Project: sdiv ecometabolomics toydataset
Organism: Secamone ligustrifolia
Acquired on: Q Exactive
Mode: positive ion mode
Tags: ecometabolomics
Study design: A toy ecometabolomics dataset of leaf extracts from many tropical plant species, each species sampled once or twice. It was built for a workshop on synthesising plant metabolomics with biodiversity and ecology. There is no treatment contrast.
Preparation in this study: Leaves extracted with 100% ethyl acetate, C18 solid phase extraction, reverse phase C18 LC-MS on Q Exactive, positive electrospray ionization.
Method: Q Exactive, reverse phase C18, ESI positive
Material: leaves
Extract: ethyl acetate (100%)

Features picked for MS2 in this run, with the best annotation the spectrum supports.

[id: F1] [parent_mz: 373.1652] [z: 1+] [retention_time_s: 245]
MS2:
91.0549; 0.443 [C7H7+]
105.0705; 1.000 [C8H9+]
133.0651; 0.101 [C9H9O+]
169.0498; 0.253 [C8H9O4+]
283.0969; 0.209 [C17H15O4+ (C4H10O2 lost)]
301.1073; 0.400 [C17H17O5+ (C4H8O lost)]
307.0975; 0.089 [C19H15O4+ (C2H10O2 lost)]
337.1441; 0.136 [C21H21O4+ (2 H2O lost)]
355.1544; 0.783 [C21H23O5+ (H2O lost)]
373.1650; 0.408 [C21H25O6+ (precursor)]
Assignment: Ion formula C21H25O6+; adduct and structure open. Class: Linear 1,3-diarylpropanoids.

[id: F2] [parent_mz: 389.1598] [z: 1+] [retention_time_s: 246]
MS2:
91.0549; 0.400 [C7H7+]
105.0705; 0.411 [C8H9+]
195.0442; 0.661 [C13H7O2+]
213.0549; 0.800 [C13H9O3+]
239.0704; 0.449 [C15H11O3+]
249.0549; 0.504
267.0658; 0.383
321.1124; 0.628 [C20H17O4+ (CH8O3 lost)]
339.1231; 1.000 [C20H19O5+ (CH6O2 lost)]
389.1600; 0.766 [C21H25O7+ (precursor)]
Assignment: Ion formula C21H25O7+; adduct and structure open.

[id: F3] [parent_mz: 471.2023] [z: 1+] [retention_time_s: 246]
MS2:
69.0345; 0.129 [C4H5O+]
91.0550; 0.434 [C7H7+]
103.0550; 0.113 [C8H7+]
105.0706; 1.000 [C8H9+]
131.0495; 0.799 [C9H7O+]
133.0652; 0.112 [C9H9O+]
179.1064; 0.241
421.1643; 0.139
453.1913; 0.137 [C26H29O7+ (H2O lost)]
471.1977; 0.180 [C26H31O8+ (precursor)]
Assignment: Ion formula C26H31O8+; adduct and structure open.

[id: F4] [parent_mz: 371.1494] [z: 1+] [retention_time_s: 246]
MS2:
91.0550; 0.422 [C7H7+]
105.0706; 0.636 [C8H9+]
131.0496; 1.000 [C9H7O+]
169.0503; 0.227 [C8H9O4+]
313.1072; 0.254 [C18H17O5+ (C3H6O lost)]
315.0872; 0.285 [C17H15O6+ (C4H8 lost)]
321.1128; 0.276 [C20H17O4+ (CH6O2 lost)]
339.1238; 0.380 [C20H19O5+ (CH4O lost)]
353.1385; 0.299 [C21H21O5+ (H2O lost)]
371.1495; 0.564 [C21H23O6+ (precursor)]
Assignment: Ion formula probably C21H23O6+.

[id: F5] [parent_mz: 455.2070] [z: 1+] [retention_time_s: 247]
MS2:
91.0550; 0.525 [C7H7+]
95.0500; 0.299 [C6H7O+]
105.0705; 1.000 [C8H9+]
131.0495; 0.605 [C9H7O+]
193.0499; 0.396 [C10H9O4+]
207.0292; 0.771 [C10H7O5+]
311.0922; 0.544 [C18H15O5+]
361.1814; 0.212 [C24H25O3+ (C2H6O4 lost)]
387.1453; 0.253 [C21H23O7+ (C5H8 lost)]
405.1714; 0.276 [C25H25O5+ (CH6O2 lost)]
Assignment: Ion formula probably C26H31O7+.

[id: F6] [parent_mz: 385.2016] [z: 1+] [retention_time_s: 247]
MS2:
91.0551; 0.209 [C7H7+]
105.0706; 1.000 [C8H9+]
133.0652; 0.099 [C9H9O+]
175.0759; 0.239 [C11H11O2+]
175.1126; 0.065 [C12H15O+]
193.1224; 0.111 [C12H17O2+]
235.1336; 0.077 [C14H19O3+]
323.2017; 0.064 [C22H27O2+ (CH2O3 lost)]
367.1928; 0.063 [C23H27O4+ (H2O lost)]
385.2012; 0.124 [C23H29O5+ (precursor)]
Assignment: Ion formula C23H29O5+; adduct and structure open.

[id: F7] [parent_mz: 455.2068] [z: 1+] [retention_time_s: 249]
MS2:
67.0552; 0.142 [C5H7+]
91.0549; 0.524 [C7H7+]
95.0497; 0.260 [C6H7O+]
105.0704; 1.000 [C8H9+]
107.0495; 0.114 [C7H7O+]
131.0493; 0.165 [C9H7O+]
149.0598; 0.132 [C9H9O2+]
255.1017; 0.116 [C16H15O3+]
405.1688; 0.130
455.2070; 0.106 [C26H31O7+ (precursor)]
Assignment: Ion formula C26H31O7+; adduct and structure open.

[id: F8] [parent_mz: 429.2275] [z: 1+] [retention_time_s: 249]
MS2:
105.0705; 1.000 [C8H9+]
133.0651; 0.145 [C9H9O+]
133.1015; 0.132 [C10H13+]
159.1170; 0.148 [C12H15+]
187.1119; 0.151 [C13H15O+]
193.1226; 0.160 [C12H17O2+]
205.1227; 0.189 [C13H17O2+]
219.1382; 0.132 [C14H19O2+]
247.1330; 0.185 [C15H19O3+]
265.1445; 0.143 [C15H21O4+]
Assignment: Ion formula probably C25H33O6+.

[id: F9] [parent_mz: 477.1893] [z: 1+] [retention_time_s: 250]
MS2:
91.0550; 0.058 [C7H7+]
95.0499; 0.015 [C6H7O+]
105.0705; 0.149 [C8H9+]
163.1127; 0.017 [C11H15O+]
240.1657; 0.013
343.0941; 0.015 [C20H16NaO4+]
375.1205; 0.071 [C21H20NaO5+]
393.1321; 0.297 [C21H22NaO6+ (C5H8O lost)]
455.6864; 0.015
477.1886; 1.000 [C26H30NaO7+ (precursor)]
Assignment: Ion formula C26H30NaO7+; adduct and structure open. Another ion of the same compound would help confirm this.

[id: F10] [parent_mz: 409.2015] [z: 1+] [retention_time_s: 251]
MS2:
69.0708; 0.268 [C5H9+]
91.0550; 0.406 [C7H7+]
105.0705; 1.000 [C8H9+]
191.0706; 0.250 [C11H11O3+]
203.0706; 0.447 [C12H11O3+]
217.1230; 0.221 [C14H17O2+]
259.1334; 0.297 [C16H19O3+]
335.1283; 0.295 [C21H19O4+ (C4H10O lost)]
391.1909; 0.360 [C25H27O4+ (H2O lost)]
409.2023; 0.551 [C25H29O5+ (precursor)]
Assignment: Ion formula C25H29O5+; adduct and structure open.

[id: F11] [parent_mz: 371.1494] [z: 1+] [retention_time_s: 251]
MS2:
91.0550; 0.342 [C7H7+]
105.0705; 0.683 [C8H9+]
169.0499; 0.197 [C8H9O4+]
195.0291; 0.353 [C9H7O5+]
249.0761; 0.486 [C13H13O5+]
267.0862; 0.229
283.0974; 0.182 [C17H15O4+ (C4H8O2 lost)]
301.1075; 0.143 [C17H17O5+ (C4H6O lost)]
353.1386; 0.292 [C21H21O5+ (H2O lost)]
371.1495; 1.000 [C21H23O6+ (precursor)]
Assignment: Ion formula C21H23O6+; adduct and structure open. Class: Linear 1,3-diarylpropanoids.

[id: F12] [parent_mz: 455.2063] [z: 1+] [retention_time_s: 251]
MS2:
69.0706; 0.123 [C5H9+]
85.0654; 0.132 [C5H9O+]
91.0548; 0.525 [C7H7+]
105.0704; 1.000 [C8H9+]
131.0494; 0.384 [C9H7O+]
387.1450; 0.203 [C21H23O7+ (C5H8 lost)]
405.1702; 0.211 [C25H25O5+ (CH6O2 lost)]
423.1797; 0.153
437.1956; 0.150
455.2090; 0.653 [C26H31O7+ (precursor)]
Assignment: Ion formula C26H31O7+; adduct and structure open.

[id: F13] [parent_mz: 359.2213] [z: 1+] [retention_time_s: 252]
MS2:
71.0499; 0.080 [C4H7O+]
91.0548; 0.135 [C7H7+]
105.0703; 1.000 [C8H9+]
119.0858; 0.103 [C9H11+]
133.0650; 0.092 [C9H9O+]
147.1168; 0.160 [C11H15+]
175.1118; 0.284 [C12H15O+]
191.1429; 0.101 [C13H19O+]
323.2004; 0.273
341.2108; 0.139
Assignment: Ion formula C22H31O4+; adduct and structure open.

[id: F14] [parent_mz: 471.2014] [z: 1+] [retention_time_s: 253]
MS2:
85.0655; 0.165 [C5H9O+]
91.0551; 0.488 [C7H7+]
95.0500; 0.189 [C6H7O+]
105.0341; 0.189 [C7H5O+]
105.0705; 1.000 [C8H9+]
113.0604; 0.167 [C6H9O2+]
131.0495; 0.695 [C9H7O+]
179.1070; 0.148 [C11H15O2+]
453.1910; 0.231 [C26H29O7+ (H2O lost)]
471.1999; 0.388 [C26H31O8+ (precursor)]
Assignment: Ion formula C26H31O8+; adduct and structure open.

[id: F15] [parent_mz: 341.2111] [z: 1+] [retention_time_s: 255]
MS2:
71.0499; 0.066 [C4H7O+]
91.0548; 0.150 [C7H7+]
105.0702; 1.000 [C8H9+]
119.0856; 0.109 [C9H11+]
133.0647; 0.070 [C9H9O+]
147.1167; 0.216 [C11H15+]
175.1115; 0.372 [C12H15O+]
191.1433; 0.080 [C13H19O+]
323.2003; 0.346
341.2104; 0.059 [C22H29O3+ (precursor)]
Assignment: Ion formula C22H29O3+; adduct and structure open. Class: Prenol lipids.

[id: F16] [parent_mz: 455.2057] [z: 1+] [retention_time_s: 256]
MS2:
91.0547; 0.570 [C7H7+]
95.0494; 0.188 [C6H7O+]
105.0701; 1.000 [C8H9+]
131.0491; 0.709 [C9H7O+]
149.0596; 0.187 [C9H9O2+]
265.0699; 0.454
369.1323; 0.416
405.1696; 0.159 [C25H25O5+ (CH6O2 lost)]
437.1950; 0.265
455.2020; 0.281
Assignment: Ion formula C26H31O7+; adduct and structure open.

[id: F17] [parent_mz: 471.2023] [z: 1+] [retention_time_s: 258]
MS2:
67.0551; 0.151 [C5H7+]
91.0549; 0.463 [C7H7+]
95.0498; 0.168 [C6H7O+]
105.0704; 1.000 [C8H9+]
131.0493; 0.364 [C9H7O+]
133.0651; 0.108 [C9H9O+]
233.1169; 0.097
265.1445; 0.105 [C15H21O4+]
453.1918; 0.181 [C26H29O7+ (H2O lost)]
471.1997; 0.165 [C26H31O8+ (precursor)]
Assignment: Ion formula C26H31O8+; adduct and structure open.

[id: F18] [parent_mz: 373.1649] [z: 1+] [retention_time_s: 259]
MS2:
91.0550; 0.242 [C7H7+]
105.0705; 0.187 [C8H9+]
169.0498; 0.481 [C8H9O4+]
195.0806; 0.030
223.0936; 0.030
268.0728; 0.113
283.0968; 0.331 [C17H15O4+ (C4H10O2 lost)]
301.1074; 1.000 [C17H17O5+ (C4H8O lost)]
355.1543; 0.140 [C21H23O5+ (H2O lost)]
373.1646; 0.187 [C21H25O6+ (precursor)]
Assignment: Ion formula C21H25O6+; adduct and structure open. Class: Linear 1,3-diarylpropanoids.

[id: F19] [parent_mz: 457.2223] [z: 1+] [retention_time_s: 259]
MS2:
69.0708; 0.137 [C5H9+]
91.0549; 0.488 [C7H7+]
105.0704; 1.000 [C8H9+]
205.1224; 0.134 [C13H17O2+]
233.1173; 0.159 [C14H17O3+]
275.1279; 0.134 [C16H19O4+]
407.1861; 0.394 [C25H27O5+ (CH6O2 lost)]
425.1954; 0.292
439.2112; 0.295
457.2216; 0.146 [C26H33O7+ (precursor)]
Assignment: Ion formula C26H33O7+; adduct and structure open.

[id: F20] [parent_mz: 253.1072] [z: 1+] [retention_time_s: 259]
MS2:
153.0546; 0.036
166.0263; 0.059
169.0495; 0.029
181.0497; 1.000 [C9H9O4+ (C4H8O lost)]
183.0654; 0.023
193.0500; 0.031
193.0863; 0.052 [C11H13O3+ (C2H4O2 lost)]
217.0867; 0.026
235.0968; 0.226 [C13H15O4+ (H2O lost)]
253.1068; 0.330 [C13H17O5+ (precursor)]
Assignment: Ion formula C13H17O5+; adduct and structure open.
